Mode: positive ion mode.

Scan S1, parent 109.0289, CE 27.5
81.034 [100] = C5H5O+
109.029 [24] = precursor
53.040 [12] = C4H5+
82.037 [3]
67.055 [2]
81.071 [2]
79.055 [1]
55.019 [1]
Interpretation: Ion formula C6H5O2+; adduct and structure open.
Candidates, with the chance of each: 1,4-benzoquinone, O=C1C=CC(=O)C=C1 as [M+H]+ 27%; 5-Hydroxymethyl-2-furancarboxaldehyde, O=Cc1ccc(CO)o1 as [M+H-H2O]+ 10%; 1,2-Benzoquinone, O=C1C=CC=CC1=O as [M+H]+ 6%; not listed 57%

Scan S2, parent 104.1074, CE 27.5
104.107 [100] = precursor
60.082 [56] = C3H10N+ protonated trimethylamine
58.066 [6] = C3H8N+ dimethyliminium
59.074 [2]
61.085 [1]
Interpretation: Best structure, with high confidence: Choline, C[N+](C)(C)CCO (C5H14NO, [M]+).
Candidates for C5H14NO [M]+, with the chance of each: Choline, C[N+](C)(C)CCO 93%; not listed 7%

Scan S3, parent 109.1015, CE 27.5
67.055 [100] = C5H7+
109.102 [40] = precursor
81.071 [38] = C6H9+
79.055 [16] = C6H7+
55.055 [12] = C4H7+
65.039 [7] = C5H5+
69.071 [6] = C5H9+
94.042 [6]
81.034 [5]
91.055 [5]
53.039 [5] = C4H5+
68.058 [3]
107.086 [3]
107.050 [2]
94.078 [2]
55.019 [1]
80.063 [1]
82.074 [1]
82.066 [1]
Interpretation: Ion formula C8H13+; adduct and structure open.

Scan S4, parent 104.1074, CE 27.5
104.107 [100] = precursor
60.082 [56] = C3H10N+ protonated trimethylamine
58.066 [6] = C3H8N+ dimethyliminium
59.074 [2]
61.085 [1]
Interpretation: Best structure, with high confidence: Choline, C[N+](C)(C)CCO (C5H14NO, [M]+). Likely class: Organonitrogen compounds.
Candidates for C5H14NO [M]+, with the chance of each: Choline, C[N+](C)(C)CCO 93%; not listed 7%

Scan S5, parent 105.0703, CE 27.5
105.070 [100] = precursor
79.055 [63] = C6H7+
103.055 [44]
95.050 [19]
53.039 [16] = C4H5+
77.039 [6] = C6H5+
51.024 [3] = C4H3+
80.058 [2]
81.034 [2]
55.019 [1]
50.016 [1]
Interpretation: Ion formula C8H9+; adduct and structure open.

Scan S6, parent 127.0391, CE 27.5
81.034 [100] = C5H5O+
99.045 [89] = C5H7O2+
53.039 [72] = C4H5+
71.050 [37] = C4H7O+
69.034 [35] = C4H5O+
109.029 [29] = C6H5O2+
127.039 [26] = precursor
97.029 [12] = C5H5O2+
57.034 [6] = C3H5O+
85.029 [5] = C4H5O2+
100.048 [4]
82.037 [4]
67.019 [3]
110.032 [2]
54.043 [2]
64.966 [2]
Interpretation: Ion formula C6H7O3+; adduct and structure open.

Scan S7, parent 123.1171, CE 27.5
81.071 [100] = C6H9+
119.019 [28]
123.117 [23] = precursor
79.055 [20] = C6H7+
95.086 [19] = C7H11+
67.055 [16] = C5H7+
101.009 [5]
57.071 [5] = C4H9+
55.055 [5] = C4H7+
82.074 [5]
69.071 [4] = C5H9+
80.050 [4]
93.070 [3]
96.045 [3]
53.039 [3]
112.040 [2]
121.101 [2]
65.039 [1]
94.078 [1]
108.057 [1]
Interpretation: Ion formula C9H15+; adduct and structure open.

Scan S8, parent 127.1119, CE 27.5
71.050 [100] = C4H7O+
81.034 [38]
81.070 [32] = C6H9+
127.112 [29] = precursor
69.034 [27] = C4H5O+
57.034 [27] = C3H5O+
85.066 [25] = C5H9O+
109.029 [22]
79.055 [21] = C6H7+
53.039 [19] = C4H5+
82.066 [15]
67.055 [13] = C5H7+
55.019 [11] = C3H3O+
55.055 [11] = C4H7+
97.029 [11]
109.102 [9] = C8H13+
109.065 [7]
99.045 [7]
100.076 [5]
83.086 [5] = C6H11+
57.070 [5] = C4H9+
61.973 [5]
Interpretation: Ion C8H15O+, likely [M+H]+ of C8H14O; structure open.

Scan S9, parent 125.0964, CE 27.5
125.096 [100] = precursor
107.086 [58] = C8H11+
69.034 [58] = C4H5O+
79.055 [54] = C6H7+
83.050 [49] = C5H7O+
91.055 [34] = C7H7+
55.055 [34] = C4H7+
81.071 [28] = C6H9+
55.019 [22] = C3H3O+
69.071 [20] = C5H9+
105.070 [16]
120.020 [15]
97.065 [13] = C6H9O+
108.045 [9]
95.086 [9] = C7H11+
121.017 [9]
67.055 [9] = C5H7+
107.050 [9]
97.029 [8]
109.065 [8] = C7H9O+
95.050 [7] = C6H7O+
65.039 [7] = C5H5+
Interpretation: Ion formula C8H13O+; adduct and structure open.

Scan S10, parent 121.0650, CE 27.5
121.065 [100] = precursor
91.055 [77] = C7H7+
93.070 [36] = C7H9+
95.050 [33] = C6H7O+
53.039 [29] = C4H5+
105.045 [16]
103.055 [9] = C8H7+
77.039 [8] = C6H5+
92.058 [4]
51.024 [3] = C4H3+
65.039 [3]
81.034 [3]
55.019 [3]
79.055 [3]
105.070 [2]
78.047 [2]
94.074 [2]
96.053 [1]
50.016 [1]
54.043 [1]
107.073 [1]
Interpretation: Ion formula C8H9O+; adduct and structure open.

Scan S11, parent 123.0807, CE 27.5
81.071 [100] = C6H9+
67.055 [54] = C5H7+
95.086 [48] = C7H11+
123.081 [26] = precursor
79.055 [25] = C6H7+
55.055 [14] = C4H7+
93.071 [11] = C7H9+
119.019 [8]
95.050 [8] = C6H7O+
108.057 [6]
57.071 [6] = C4H9+
53.040 [5] = C4H5+
105.070 [5] = C8H9+
82.074 [4]
65.040 [3]
69.071 [3]
96.089 [3]
101.009 [2]
80.050 [2]
91.055 [2]
81.034 [2]
68.058 [2]
Interpretation: Ion C8H11O+, likely [M+H]+ of C8H10O; structure open. Likely class: Phenols.
Candidates for C8H10O [M+H]+, with the chance of each: 3,4-Xylenol, Cc1ccc(O)cc1C 6%; 2-Methylbenzyl alcohol, Cc1ccccc1CO 4%; 2,4-dimethylphenol, Cc1ccc(O)c(C)c1 4%; 4-Ethylphenol, CCc1ccc(O)cc1 4%; 2,6-Xylenol, Cc1cccc(C)c1O 4%; not listed 78%

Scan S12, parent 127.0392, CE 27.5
127.039 [100] = precursor
109.029 [8] = C6H5O2+
81.034 [4] = C5H5O+
69.034 [4] = C4H5O+
53.039 [3] = C4H5+
82.066 [2]
55.019 [2] = C3H3O+
81.071 [1]
55.055 [1] = C4H7+
71.050 [1] = C4H7O+
100.076 [1]
97.029 [1] = C5H5O2+
99.044 [1] = C5H7O2+
109.065 [1]
83.013 [1] = C4H3O2+
85.029 [1] = C4H5O2+
Interpretation: Ion formula C6H7O3+; adduct and structure open.

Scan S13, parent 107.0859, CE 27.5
91.055 [100] = C7H7+
79.055 [58] = C6H7+
105.070 [25]
107.086 [25] = precursor
65.039 [17] = C5H5+
67.055 [8] = C5H7+
95.050 [4]
92.063 [4]
53.039 [3]
92.058 [3]
80.050 [2]
80.058 [2]
105.045 [2]
93.058 [1]
103.055 [1]
Interpretation: Ion formula C8H11+; adduct and structure open.
Candidates for C8H12O [M+H-H2O]+, with the chance of each: 2,5-dimethylcyclohexa-2,4-dien-1-ol, CC1=CC=C(C)C(O)C1 7%; 1,5-dimethylcyclohexa-2,4-dien-1-ol, CC1=CC=CC(C)(O)C1 6%; 1,4-dimethylcyclohexa-2,4-dien-1-ol, CC1=CCC(C)(O)C=C1 5%; not listed 82%

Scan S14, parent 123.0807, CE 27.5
81.071 [100] = C6H9+
67.055 [54] = C5H7+
95.086 [48] = C7H11+
123.081 [26] = precursor
79.055 [25] = C6H7+
55.055 [14] = C4H7+
93.071 [11] = C7H9+
119.019 [8]
95.050 [8] = C6H7O+
108.057 [6]
57.071 [6] = C4H9+
53.040 [5] = C4H5+
105.070 [5] = C8H9+
82.074 [4]
65.040 [3]
69.071 [3]
96.089 [3]
101.009 [2]
80.050 [2]
91.055 [2]
81.034 [2]
68.058 [2]
Interpretation: Ion C8H11O+, likely [M+H]+ of C8H10O; structure open.
Candidates for C8H10O [M+H]+, with the chance of each: 3,4-Xylenol, Cc1ccc(O)cc1C 6%; 2-Methylbenzyl alcohol, Cc1ccccc1CO 4%; 2,4-dimethylphenol, Cc1ccc(O)c(C)c1 4%; 4-Ethylphenol, CCc1ccc(O)cc1 4%; 2,6-Xylenol, Cc1cccc(C)c1O 4%; not listed 78%

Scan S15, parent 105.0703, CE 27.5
105.070 [100] = precursor
79.055 [58] = C6H7+
103.055 [34]
95.050 [18]
53.040 [17] = C4H5+
77.039 [3] = C6H5+
51.024 [2]
80.058 [2]
65.039 [1]
81.034 [1]
55.019 [1]
92.977 [1]
96.053 [1]
Interpretation: Ion formula C8H9+; adduct and structure open.

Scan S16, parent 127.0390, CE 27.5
127.039 [100] = precursor
109.029 [5] = C6H5O2+
53.039 [3] = C4H5+
55.019 [1] = C3H3O+
81.034 [1] = C5H5O+
67.019 [1] = C4H3O+
Interpretation: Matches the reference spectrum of Maltol. Formula C6H6O3, ion [M+H]+, structure c1(=O)ccoc(C)c1O. No standard was run, so an isomer is possible.

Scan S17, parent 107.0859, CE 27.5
91.055 [100] = C7H7+
105.070 [30]
107.086 [28] = precursor
65.039 [15] = C5H5+
79.055 [11] = C6H7+
92.058 [3]
67.055 [2]
92.063 [2]
95.049 [1]
Interpretation: Ion formula C8H11+; adduct and structure open.
Candidates for C8H12O [M+H-H2O]+, with the chance of each: 2,5-dimethylcyclohexa-2,4-dien-1-ol, CC1=CC=C(C)C(O)C1 7%; 1,5-dimethylcyclohexa-2,4-dien-1-ol, CC1=CC=CC(C)(O)C1 6%; 1,4-dimethylcyclohexa-2,4-dien-1-ol, CC1=CCC(C)(O)C=C1 5%; not listed 82%

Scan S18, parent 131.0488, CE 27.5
103.055 [100] = C8H7+
131.049 [12] = precursor
95.050 [7]
104.058 [6]
53.039 [6]
91.055 [4]
105.045 [3]
102.047 [2]
77.039 [1]
116.062 [1]
Interpretation: Ion formula C9H7O+; adduct and structure open.
Candidates for C9H8O2 [M+H-H2O]+, with the chance of each: Cinnamic acid, O=C(O)C=Cc1ccccc1 30%; not listed 70%

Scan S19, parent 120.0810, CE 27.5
103.055 [100] = C8H7+
120.081 [93] = precursor
93.070 [19] = C7H9+
91.055 [16] = C7H7+
95.050 [6]
53.039 [6] = C4H5+
104.058 [5]
105.045 [2]
118.066 [2]
77.039 [2]
79.055 [1]
92.058 [1]
102.047 [1]
Interpretation: Ion formula C8H10N+; adduct and structure open.

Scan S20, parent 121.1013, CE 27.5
105.070 [100] = C8H9+
79.055 [46] = C6H7+
121.101 [45] = precursor
93.070 [42] = C7H9+
91.055 [25] = C7H7+
103.055 [21]
119.086 [14]
95.050 [10]
53.039 [9] = C4H5+
106.078 [6]
105.045 [6]
106.073 [3]
55.055 [3]
94.074 [3]
81.071 [2]
77.040 [2]
67.055 [2]
80.058 [2]
104.058 [2]
92.058 [2]
107.074 [1]
81.034 [1]
Interpretation: Ion formula C9H13+; adduct and structure open.

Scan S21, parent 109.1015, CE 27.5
67.055 [100] = C5H7+
109.102 [39] = precursor
81.071 [32] = C6H9+
79.055 [11] = C6H7+
55.055 [10] = C4H7+
69.071 [7] = C5H9+
65.039 [5] = C5H5+
107.086 [4]
68.058 [3]
91.055 [2]
53.039 [2]
80.063 [1]
82.074 [1]
94.078 [1]
Interpretation: Ion formula C8H13+; adduct and structure open.

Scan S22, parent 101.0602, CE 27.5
55.055 [100] = C4H7+
73.066 [51] = C4H9O+
101.060 [51] = precursor
57.034 [33] = C3H5O+
59.050 [24] = C3H7O+
83.050 [12] = C5H7O+
53.039 [3]
56.058 [2]
69.034 [2]
57.071 [2]
74.061 [2]
58.962 [1]
73.029 [1]
Interpretation: Ion C5H9O2+, likely [M+H]+ of C5H8O2; structure open.
Candidates, with the chance of each: 5-valerolactone, O=C1CCCCO1 as [M+H]+ 35%; 4-Hydroxyisovaleric acid, CC(CO)CC(=O)O as [M+H-H2O]+ 4%; Gamma-Valerolactone, CC1CCC(=O)O1 as [M+H]+ 3%; not listed 58%

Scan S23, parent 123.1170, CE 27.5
81.071 [100] = C6H9+
123.117 [22] = precursor
79.055 [17] = C6H7+
95.086 [14] = C7H11+
67.055 [13] = C5H7+
55.055 [5] = C4H7+
57.071 [5] = C4H9+
82.074 [4]
119.019 [4]
69.071 [3]
93.071 [3]
53.039 [2]
101.009 [2]
121.101 [2]
65.039 [1]
108.094 [1]
Interpretation: Ion formula C9H15+; adduct and structure open.

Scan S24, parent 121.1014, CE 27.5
105.070 [100] = C8H9+
93.070 [77] = C7H9+
79.055 [67] = C6H7+
121.101 [44] = precursor
91.055 [42] = C7H7+
103.055 [22]
95.050 [16]
53.039 [16] = C4H5+
55.055 [14] = C4H7+
107.073 [11]
119.086 [11]
105.045 [7]
106.079 [7]
81.071 [4] = C6H9+
94.074 [4]
67.055 [4]
77.039 [4]
65.039 [3]
104.058 [2]
92.058 [2]
80.058 [2]
107.050 [2]
Interpretation: Ion formula C9H13+; adduct and structure open.
Candidates for C9H14O [M+H-H2O]+, with the chance of each: cyclonona-2,6-dien-1-ol, OC1C=CCCC=CCC1 6%; nona-3,5,7-trien-2-ol, CC=CC=CC=CC(C)O 3%; not listed 91%

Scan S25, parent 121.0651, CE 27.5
103.055 [100] = C8H7+
121.065 [59] = precursor
91.055 [56] = C7H7+
93.070 [44] = C7H9+
95.050 [31] = C6H7O+
53.040 [24] = C4H5+
105.045 [15]
104.058 [6]
77.039 [6] = C6H5+
55.019 [3]
65.039 [3]
51.024 [3]
92.058 [3]
81.034 [3]
79.055 [2]
105.070 [2]
94.074 [2]
107.073 [2]
102.047 [1]
96.053 [1]
Interpretation: Ion formula C8H9O+; adduct and structure open.

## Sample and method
Organism listed for the study: Schisandra chinensis
Acquired on: Q Exactive
Study: Reference metabolome of Schisandra chinensis, several tissues, redundant spectra removed
